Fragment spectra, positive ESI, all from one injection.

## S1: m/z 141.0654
s [>40%]: [67.0543 [C5H7+ (loss of CH2N2O2)] 95.0491 95.0602 [C5H7N2+ (loss of CH2O2)] 123.0438 141.0656 [precursor]]
m [10-40%]: [81.0334 [C5H5O+ (loss of CH4N2O)] 83.0490 [C5H7O+ (loss of CH2N2O)] 97.0283 [C5H5O2+ (loss of CH4N2)] 99.0439 [C5H7O2+ (loss of CH2N2)] 113.0595]
Ion C6H9N2O2+, likely [M+H]+ of C6H8N2O2; structure open. tR 2.2 min.
Chance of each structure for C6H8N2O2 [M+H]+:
- Methylimidazoleacetic acid, Cn1cnc(CC(=O)O)c1 0.46
- none of these 0.54

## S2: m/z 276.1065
s [>40%]: [95.0490 [C6H7O+] 111.0439 [C6H7O2+] 194.0810 [C10H12NO3+ (loss of CH6O4)] 230.1017 [C10H16NO5+ (loss of CH2O2)] 240.0861 [C11H14NO5+ (loss of 2 H2O)] 258.0968 [C11H16NO6+ (loss of H2O)] 276.1072 [precursor]]
m [10-40%]: [84.0442 [C4H6NO+] 145.0731 222.0761 [C11H12NO4+ (loss of 3 H2O)]]
Best ion formula, uncertain: C11H18NO7+. Class: Carboxylic acids and derivatives. tR 2.6 min.

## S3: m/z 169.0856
s [>40%]: [95.0490 [C6H7O+ (loss of C3H6O2)] 123.0439 [C7H7O2+ (loss of C2H6O)] 123.0803 [C8H11O+ (loss of CH2O2)] 151.0389 151.0751 [C9H11O2+ (loss of H2O)] 169.0857 [precursor]]
m [10-40%]: [101.0233 [C4H5O3+ (loss of C5H8)] 126.0659 127.0389 [C6H7O3+ (loss of C3H6)] 141.0909 [C8H13O2+ (loss of CO)]]
Ion formula C9H13O3+; adduct and structure open. tR 2.4 min.

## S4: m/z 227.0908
s [>40%]: [209.0805 [C11H13O4+ (loss of H2O)] 227.0902 [precursor]]
m [10-40%]: [95.0489 [C6H7O+] 99.0441 [C5H7O2+] 111.0439 [C6H7O2+] 149.0596 [C9H9O2+ (loss of C2H6O3)] 163.0749 [C10H11O2+ (loss of CH2O2 + H2O)] 167.0703 [C9H11O3+ (loss of C2H4O2)] 181.0855 [C10H13O3+ (loss of CH2O2)] 191.0700 [C11H11O3+ (loss of 2 H2O)]]
Ion formula C11H15O5+; adduct and structure open. tR 2.1 min.

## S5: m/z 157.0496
s [>40%]: [83.0490 [C5H7O+ (loss of C2H2O3)] 111.0189 111.0439 [C6H7O2+ (loss of CH2O2)] 139.0387 [C7H7O3+ (loss of H2O)] 157.0495 [precursor]]
m [10-40%]: [68.0131 97.0284 [C5H5O2+ (loss of C2H4O2)] 111.0804 113.0234 [C5H5O3+ (loss of C2H4O)] 139.0751]
Ion formula C7H9O4+; adduct and structure open. tR 2.5 min.

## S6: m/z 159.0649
s [>40%]: [85.0283 [C4H5O2+ (loss of C3H6O2)] 113.0596 [C6H9O2+ (loss of CH2O2)] 141.0546 [C7H9O3+ (loss of H2O)] 159.0651 [precursor]]
m [10-40%]: [69.0336 [C4H5O+ (loss of C3H6O3)] 71.0491 [C4H7O+ (loss of C3H4O3)] 95.0490 [C6H7O+ (loss of CH2O2 + H2O)] 99.0439 [C5H7O2+ (loss of C2H4O2)] 123.0439 [C7H7O2+ (loss of 2 H2O)] 131.1177]
Ion formula C7H11O4+; adduct and structure open. tR 2.1 min.

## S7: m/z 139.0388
s [>40%]: [83.0490 [C5H7O+ (loss of C2O2)] 111.0439 [C6H7O2+ (loss of CO)] 121.0282 [C7H5O2+ (loss of H2O)] 139.0389 [precursor]]
m [10-40%]: [55.0545 [C4H7+ (loss of C3O3)] 65.0386 [C5H5+ (loss of C2H2O3)] 69.0335 [C4H5O+ (loss of C3H2O2)] 93.0697 97.0283 [C5H5O2+ (loss of C2H2O)] 121.0647]
Ion formula C7H7O3+; adduct and structure open. Possibly an in-source product of S5. tR 2.5 min.

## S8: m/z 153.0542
s [>40%]: [153.0543 [precursor]]
m [10-40%]: [79.0541 [C6H7+ (loss of C2H2O3)] 83.0490 [C5H7O+ (loss of C3H2O2)] 85.0283 [C4H5O2+ (loss of C4H4O)] 97.0646 [C6H9O+ (loss of C2O2)] 107.0490 [C7H7O+ (loss of CH2O2)] 111.0438 [C6H7O2+ (loss of C2H2O)] 125.0595 [C7H9O2+ (loss of CO)] 135.0438 [C8H7O2+ (loss of H2O)]]
w [<10%]: [95.0490 [C6H7O+ (loss of C2H2O2)]]
Ion formula C8H9O3+; adduct and structure open. tR 2.2 min.

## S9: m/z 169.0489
s [>40%]: [123.0439 [C7H7O2+ (loss of CH2O2)] 151.0390 [C8H7O3+ (loss of H2O)] 169.0489 [precursor]]
m [10-40%]: [95.0490 [C6H7O+ (loss of C2H2O3)] 101.0234 [C4H5O3+ (loss of C4H4O)] 111.0438 [C6H7O2+ (loss of C2H2O2)] 123.0802 127.0388 [C6H7O3+ (loss of C2H2O)] 141.0908 151.0752]
Ion formula C8H9O4+; adduct and structure open. tR 2.4 min.

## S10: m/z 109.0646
s [>40%]: [53.0389 [C4H5+ (loss of C3H4O)] 81.0334 [C5H5O+ (loss of C2H4)]]
m [10-40%]: [55.0181 [C3H3O+ (loss of C4H6)]]
w [<10%]: [81.0698 [C6H9+ (loss of CO)] 109.0646 [precursor]]
Ion formula C7H9O+; adduct and structure open. tR 2.6 min.

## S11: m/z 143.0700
s [>40%]: [69.0335 [C4H5O+ (loss of C3H6O2)] 97.0283 [C5H5O2+ (loss of C2H6O)] 125.0232]
m [10-40%]: [55.0181 [C3H3O+ (loss of C4H8O2)] 79.0179 [C5H3O+ (loss of C2H8O2)] 83.0489 [C5H7O+ (loss of C2H4O2)] 97.0647 [C6H9O+ (loss of CH2O2)] 125.0598 [C7H9O2+ (loss of H2O)] 143.0706 [precursor]]
w [<10%]: [79.0541 [C6H7+ (loss of CH2O2 + H2O)]]
Ion formula C7H11O3+; adduct and structure open. tR 2.6 min.

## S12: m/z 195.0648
s [>40%]: [149.0598 [C9H9O2+ (loss of CH2O2)] 195.0649 [precursor]]
m [10-40%]: [121.0645 [C8H9O+ (loss of C2H2O3)] 125.0596 [C7H9O2+ (loss of C3H2O2)] 135.0436 [C8H7O2+ (loss of C2H4O2)] 153.0546 [C8H9O3+ (loss of C2H2O)] 167.0702 [C9H11O3+ (loss of CO)] 177.0545 [C10H9O3+ (loss of H2O)]]
w [<10%]: [111.0439 [C6H7O2+ (loss of C4H4O2)] 137.0598 [C8H9O2+ (loss of C2H2O2)]]
Ion formula C10H11O4+; adduct and structure open. tR 2.0 min.

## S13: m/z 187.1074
s [>40%]: [70.0651 [C4H8N+] 187.1075 [precursor]]
m [10-40%]: [88.0214]
w [<10%]: [144.9601 169.0493]
Ion C8H15N2O3+, likely [M+H]+ of C8H14N2O3; structure open. tR 2.4 min.
Chance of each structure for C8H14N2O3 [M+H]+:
- H-pro-ala-oh, CC(NC(=O)C1CCCN1)C(=O)O 0.41
- none of these 0.59

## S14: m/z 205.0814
s [>40%]: [205.0824 [precursor]]
m [10-40%]: [61.0398 97.0282 [C5H5O2+] 126.0551 [C6H8NO2+ (loss of CH5NO3)] 127.0581 144.0652 [C6H10NO3+ (loss of CH3NO2)] 163.0754 169.0602 [C7H9N2O3+ (loss of 2 H2O)] 170.0808 187.0718 [C7H11N2O4+ (loss of H2O)]]
Ion formula C7H13N2O5+; adduct and structure open. tR 2.1 min.
Chance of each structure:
- Trehalamine, N=C1NC2C(O1)C(O)C(O)C2(O)CO as [M+H]+ 0.14
- NC(=O)NC1OC(CO)C(O)C(O)C1O as [M+H-H2O]+ 0.04
- 6-(hydroxymethyl)-2-methyl-4,5-dinitrosooxan-3-ol, CC1OC(CO)C(N=O)C(N=O)C1O as [M+H]+ 0.03
- none of these 0.79

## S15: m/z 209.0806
s [>40%]: [191.0700 [C11H11O3+ (loss of H2O)] 209.0804 [precursor]]
m [10-40%]: [69.0336 [C4H5O+] 81.0333 [C5H5O+] 85.0283 [C4H5O2+] 109.0282 [C6H5O2+] 127.0391 [C6H7O3+ (loss of C5H6O)] 135.0803 [C9H11O+ (loss of C2H2O3)] 149.0594 [C9H9O2+ (loss of C2H4O2)] 163.0753 [C10H11O2+ (loss of CH2O2)]]
Ion formula C11H13O4+; adduct and structure open. tR 2.0 min.

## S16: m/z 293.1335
s [>40%]: [95.0490 [C6H7O+] 222.0751 [C11H12NO4+ (loss of H9NO3)] 239.1023 [C11H15N2O4+ (loss of 3 H2O)] 257.1125 [C11H17N2O5+ (loss of 2 H2O)]]
m [10-40%]: [111.0441 [C6H7O2+] 130.0497 [C5H8NO3+] 178.0858 [C10H12NO2+] 193.0967 [C10H13N2O2+]]
w [<10%]: [240.0858 [C11H14NO5+ (loss of 2 H2O + NH3)] 275.1230 [C11H19N2O6+ (loss of H2O)]]
Ion C11H21N2O7+, likely [M+H]+ of C11H20N2O7; structure open. tR 2.4 min.

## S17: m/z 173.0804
s [>40%]: [69.0335 [C4H5O+] 81.0335 [C5H5O+ (loss of C3H8O3)]]
m [10-40%]: [71.0491 [C4H7O+] 85.0283 [C4H5O2+ (loss of C4H8O2)] 97.0284 [C5H5O2+ (loss of C3H8O2)] 99.0439 [C5H7O2+ (loss of C3H6O2)] 109.0283 [C6H5O2+ (loss of C2H8O2)] 127.0387 [C6H7O3+ (loss of C2H6O)]]
w [<10%]: [53.0389 [C4H5+] 57.0337 [C3H5O+]]
Ion formula C8H13O4+; adduct and structure open. tR 2.5 min.

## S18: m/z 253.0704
s [>40%]: [81.0334 [C5H5O+] 109.0283 [C6H5O2+] 253.0701 [precursor]]
m [10-40%]: [69.0335 [C4H5O+] 97.0282 [C5H5O2+] 123.0438 [C7H7O2+] 127.0388 [C6H7O3+] 129.0181 [C5H5O4+] 135.0440 [C8H7O2+] 235.0595 [C12H11O5+ (loss of H2O)]]
Ion formula C12H13O6+; adduct and structure open. tR 2.6 min.

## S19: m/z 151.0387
s [>40%]: [67.0543 [C5H7+ (loss of C3O3)] 81.0335 [C5H5O+ (loss of C3H2O2)] 151.0390 [precursor]]
m [10-40%]: [55.0181 [C3H3O+ (loss of C5H4O2)] 95.0490 [C6H7O+ (loss of C2O2)] 95.0854 97.0284 [C5H5O2+ (loss of C3H2O)] 105.0699 123.0439 [C7H7O2+ (loss of CO)] 123.0804]
Ion formula C8H7O3+; adduct and structure open. tR 2.5 min.

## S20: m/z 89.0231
s [>40%]: [61.0286 [C2H5O2+ (loss of CO)] 71.0128 [C3H3O2+ (loss of H2O)] 89.0232 [precursor]]
m [10-40%]: [60.9579 71.0492]
w [<10%]: [70.9419 70.9578 72.0443 83.9988]
Ion C3H5O3+, likely [M+H]+ of C3H4O3; structure open. tR 2.5 min.
Chance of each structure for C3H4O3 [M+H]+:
- Pyruvic acid, CC(=O)C(=O)O 0.48
- 3-Oxopropanoic acid, O=CCC(=O)O 0.07
- none of these 0.45

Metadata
Sample origin: Homo sapiens
Preparation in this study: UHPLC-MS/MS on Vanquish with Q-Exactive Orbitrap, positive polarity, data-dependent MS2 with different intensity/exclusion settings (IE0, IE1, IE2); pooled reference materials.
Sample metadata: material: breast milk; method: LC-MS/MS positive, data-dependent MS2 setting IE2
Title: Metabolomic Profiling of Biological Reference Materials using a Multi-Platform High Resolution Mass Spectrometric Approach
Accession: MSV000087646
